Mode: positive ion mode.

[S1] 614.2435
[69.034,7%](C4H5O+) [81.034,5%](C5H5O+) [85.029,58%](C4H5O2+) [87.008,13%](C3H3O3+) [97.029,27%](C5H5O2+) [99.044,7%](C5H7O2+) [105.018,100%](C3H5O4+) [109.029,28%](C6H5O2+) [127.039,99%](C6H7O3+) [128.071,9%] [145.049,53%](C6H9O4+) [159.029,12%](C6H7O5+) [189.039,6%](C7H9O6+) [213.039,13%](C9H9O6+) [231.050,41%](C9H11O7+) [249.060,15%](C9H13O8+) [253.070,5%](C12H13O6+) [271.081,3%]
Assignment: C28H40NO14+; most likely C28H36O14 as [M+NH4]+. No structure assigned. (p = 0.90). RT 5.9 min.

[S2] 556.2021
[85.029,21%](C4H5O2+) [103.055,37%](C8H7+) [105.018,12%](C3H5O4+) [109.029,7%](C6H5O2+) [117.070,12%](C9H9+) [119.049,27%](C8H7O+) [123.081,9%](C8H11O+) [127.039,26%](C6H7O3+) [131.085,18%](C10H11+) [141.070,8%](C11H9+) [145.049,12%](C6H9O4+) [145.065,9%](C10H9O+) [145.101,9%](C11H13+) [154.078,8%] [159.080,10%](C11H11O+) [169.101,12%](C13H13+) [187.111,100%](C13H15O+) [211.111,14%](C15H15O+)
Assignment: C25H34NO13+; most likely C25H30O13 as [M+NH4]+. No structure assigned. (p = 0.98). RT 6.0 min.

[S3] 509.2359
[51.981,1%] [51.984,1%] [52.030,1%] [126.945,1%] [151.853,2%] [156.885,2%] [189.889,1%] [198.985,2%](C5H4NaO7+) [227.051,3%] [289.053,11%](C9H14NaO9+) [347.077,2%] [423.233,5%] [447.235,6%](C23H36NaO7+) [465.245,24%](C23H38NaO8+) [491.225,6%](C24H36NaO9+) [509.235,100%](C24H38NaO10+ (precursor))
Assignment: C24H38NaO10+; most likely C24H38O10 as [M+Na]+. No structure assigned. (p = 0.95). RT 6.1 min.

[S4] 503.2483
[85.029,10%](C4H5O2+) [97.065,11%](C6H9O+) [105.018,12%](C3H5O4+) [109.101,20%](C8H13+) [119.085,12%](C9H11+) [127.039,13%](C6H7O3+) [127.112,100%](C8H15O+) [133.101,11%](C10H13+) [143.106,17%](C8H15O2+) [145.101,19%](C11H13+) [151.112,17%](C10H15O+) [201.163,26%](C15H21+) [219.174,44%](C15H23O+) [237.184,49%](C15H25O2+) [373.123,10%] [415.136,41%] [417.112,10%] [459.124,34%]
Assignment: Composition C24H39O11+; not identified further. (p = 1.00). RT 6.2 min.

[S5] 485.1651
[69.034,10%](C4H5O+) [81.034,15%](C5H5O+) [85.029,24%](C4H5O2+) [95.049,15%](C6H7O+) [97.029,18%](C5H5O2+) [105.018,9%](C3H5O4+) [109.028,33%](C6H5O2+) [127.039,100%](C6H7O3+) [151.112,10%](C10H15O+) [171.028,9%](C7H7O5+) [189.039,10%](C7H9O6+) [193.122,24%](C12H17O2+) [213.039,8%](C9H9O6+) [231.050,20%](C9H11O7+) [235.132,13%](C14H19O3+) [259.133,8%](C16H19O3+) [321.133,11%](C17H21O6+) [485.164,34%](C22H29O12+ (precursor))
Assignment: C22H29O12+; most likely C22H28O12 as [M+H]+. No structure assigned. (p = 0.85). RT 6.3 min.

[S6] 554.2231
[71.050,10%](C4H7O+) [97.029,20%](C5H5O2+) [99.008,9%](C4H3O3+) [101.060,12%](C5H9O2+) [109.028,12%](C6H5O2+) [123.044,26%](C7H7O2+) [127.039,26%](C6H7O3+) [137.059,13%](C8H9O2+) [141.054,92%](C7H9O3+) [152.062,8%] [159.065,100%](C7H11O4+) [167.085,9%](C13H11+) [189.091,10%](C12H13O2+) [209.080,9%](C11H13O4+) [217.086,47%](C13H13O3+) [235.096,18%](C13H15O4+) [285.096,11%](C13H17O7+) [303.105,8%]
Assignment: C26H36NO12+; most likely C26H32O12 as [M+NH4]+. No structure assigned. (p = 0.98). RT 6.5 min.

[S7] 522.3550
[79.055,4%](C6H7+) [86.097,4%](C5H12N+) [104.107,86%](C5H14NO+) [128.062,2%] [152.062,17%] [165.070,13%](C13H9+) [166.077,4%] [167.085,25%](C13H11+) [184.073,100%](C5H15NO4P+) [258.110,2%] [464.206,3%] [504.344,16%](C26H51NO6P+) [522.354,75%](C26H53NO7P+ (precursor))
Assignment: lysophosphatidylcholine; LPC 18:1; C26H52NO7P; [M+H]+. RT 6.6 min.

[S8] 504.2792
[81.070,11%](C6H9+) [85.029,17%](C4H5O2+) [95.086,11%](C7H11+) [97.029,12%](C5H5O2+) [105.018,28%](C3H5O4+) [105.070,12%](C8H9+) [109.101,16%](C8H13+) [119.086,33%](C9H11+) [127.039,22%](C6H7O3+) [127.112,24%](C8H15O+) [133.101,8%](C10H13+) [135.117,12%](C10H15+) [145.049,17%](C6H9O4+) [147.117,10%](C11H15+) [203.179,70%](C15H23+) [221.190,100%](C15H25O+) [231.050,12%](C9H11O7+) [451.233,7%](C24H35O8+)
Assignment: C24H42NO10+; most likely C24H38O10 as [M+NH4]+. No structure assigned. (p = 0.97). RT 6.8 min.

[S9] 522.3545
[86.097,7%](C5H12N+) [104.107,77%](C5H14NO+) [184.073,100%](C5H15NO4P+) [337.274,8%](C21H37O3+) [339.288,3%] [504.343,12%](C26H51NO6P+) [522.355,35%](C26H53NO7P+ (precursor))
Assignment: Level 3: LPC 18:1 | C26H52NO7P | [M+H]+. RT 7.1 min.

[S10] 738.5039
[67.055,3%] [69.071,2%] [81.070,5%](C6H9+) [95.086,3%] [109.102,3%] [135.117,2%] [304.263,100%](C20H34NO+) [305.266,8%] [306.279,75%](C20H36NO+) [307.263,7%](C20H35O2+) [335.258,27%](C21H35O3+) [337.273,41%](C21H37O3+) [670.498,2%]
Assignment: C41H73NO8P+; most likely C41H72NO8P as [M+H]+. No structure assigned. Class: Glycerophospholipids. (p = 0.98). RT 7.4 min.
Structure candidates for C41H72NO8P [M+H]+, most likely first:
  CCC=CCC=CCC=CCCCCCCCC(=O)OCC(O)COP(=O)(O)OCCNC(=O)CCCCCCCC=CCC=CCCCCC (0.30)
  other (0.70)

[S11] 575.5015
[55.055,7%](C4H7+) [57.071,23%](C4H9+) [67.055,20%](C5H7+) [69.070,15%](C5H9+) [71.086,22%](C5H11+) [81.070,33%](C6H9+) [83.086,20%](C6H11+) [85.102,15%](C6H13+) [93.070,8%](C7H9+) [95.086,37%](C7H11+) [97.101,15%](C7H13+) [109.101,22%](C8H13+) [111.117,6%](C8H15+) [121.101,7%](C9H13+) [123.117,14%](C9H15+) [239.237,9%](C16H31O+) [263.236,8%](C18H31O+) [575.502,100%](C37H67O4+ (precursor))
Assignment: C37H67O4+; most likely C37H68O5 as [M+H-H2O]+. No structure assigned. Class: Glycerolipids. (p = 0.95). RT 7.5 min.

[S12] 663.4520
[57.071,3%] [383.140,4%](C22H24O4P+) [439.203,22%](C26H32O4P+) [495.265,100%](C30H40O4P+) [551.328,68%](C34H48O4P+) [607.390,37%](C38H56O4P+) [663.455,9%](C42H64O4P+ (precursor))
Assignment: Tris(2,4-di-tert-butylphenyl)phosphate, C42H63O4P, [M+H]+, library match (level 2). SMILES CC(C)(C)c1ccc(OP(=O)(Oc2ccc(C(C)(C)C)cc2C(C)(C)C)Oc2ccc(C(C)(C)C)cc2C(C)(C)C)c(C(C)(C)C)c1. (Organic acids and derivatives / Organic phosphoric acids and derivatives). RT 7.7 min.

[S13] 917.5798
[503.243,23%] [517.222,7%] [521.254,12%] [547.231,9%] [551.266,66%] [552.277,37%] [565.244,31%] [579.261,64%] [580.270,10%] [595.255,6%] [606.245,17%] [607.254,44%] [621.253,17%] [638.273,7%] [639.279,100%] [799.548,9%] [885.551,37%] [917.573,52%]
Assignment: No confident match or formula. RT 8.0 min.

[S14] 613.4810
[67.055,9%](C5H7+) [81.070,17%](C6H9+) [95.086,18%](C7H11+) [107.086,8%](C8H11+) [109.101,15%](C8H13+) [121.101,12%](C9H13+) [123.117,9%](C9H15+) [133.101,9%](C10H13+) [135.117,10%](C10H15+) [147.116,11%](C11H15+) [149.132,9%](C11H17+) [161.132,9%](C12H17+) [259.205,13%](C18H27O+) [261.221,15%](C18H29O+) [335.257,24%](C21H35O3+) [337.274,15%](C21H37O3+) [595.469,12%] [613.482,100%](C39H65O5+ (precursor))
Assignment: Composition C39H65O5+; not identified further. Class: Glycerolipids. (p = 1.00). RT 8.4 min.

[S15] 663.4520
[57.071,3%] [383.140,3%](C22H24O4P+) [439.202,22%](C26H32O4P+) [495.265,100%](C30H40O4P+) [551.327,64%](C34H48O4P+) [607.390,37%](C38H56O4P+) [663.452,9%](C42H64O4P+ (precursor))
Assignment: Neutral formula C42H63O4P ([M+H]+); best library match Tris(2,4-di-tert-butylphenyl)phosphate, SMILES CC(C)(C)c1ccc(OP(=O)(Oc2ccc(C(C)(C)C)cc2C(C)(C)C)Oc2ccc(C(C)(C)C)cc2C(C)(C)C)c(C(C)(C)C)c1. Compound class: Organic phosphoric acids and derivatives. RT 8.4 min.

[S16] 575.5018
[57.071,25%](C4H9+) [67.055,25%](C5H7+) [69.070,14%](C5H9+) [71.086,23%](C5H11+) [81.070,38%](C6H9+) [83.086,22%](C6H11+) [85.102,17%](C6H13+) [93.070,8%](C7H9+) [95.086,44%](C7H11+) [97.101,13%](C7H13+) [107.086,6%](C8H11+) [109.101,26%](C8H13+) [121.101,8%](C9H13+) [123.117,17%](C9H15+) [137.132,8%](C10H17+) [239.236,11%](C16H31O+) [263.236,7%](C18H31O+) [575.502,100%](C37H67O4+ (precursor))
Assignment: Composition C37H67O4+; not identified further. Class: Glycerolipids. (p = 1.00). RT 8.5 min.

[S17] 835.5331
[67.055,7%](C5H7+) [71.086,4%](C5H11+) [81.070,14%](C6H9+) [83.086,6%](C6H11+) [95.086,16%](C7H11+) [97.102,4%] [109.101,7%](C8H13+) [123.117,8%](C9H15+) [135.116,4%](C10H15+) [239.237,7%](C16H31O+) [263.236,7%] [313.272,17%](C19H37O3+) [314.277,8%] [335.259,5%](C21H35O3+) [336.260,6%] [574.488,4%] [575.502,100%](C37H67O4+) [747.565,6%]
Assignment: C43H80O13P+; most likely C43H79O13P as [M+H]+. No structure assigned. Class: Glycerophospholipids. (p = 0.94). RT 8.5 min.

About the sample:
Organism or sample type: Chamaemelum nobile
Acquired on: Orbitrap Fusion
Material: flower
Setting: botanical garden, adult live plants
Data set: UM Matthaei botanical garden & Herbarium
MassIVE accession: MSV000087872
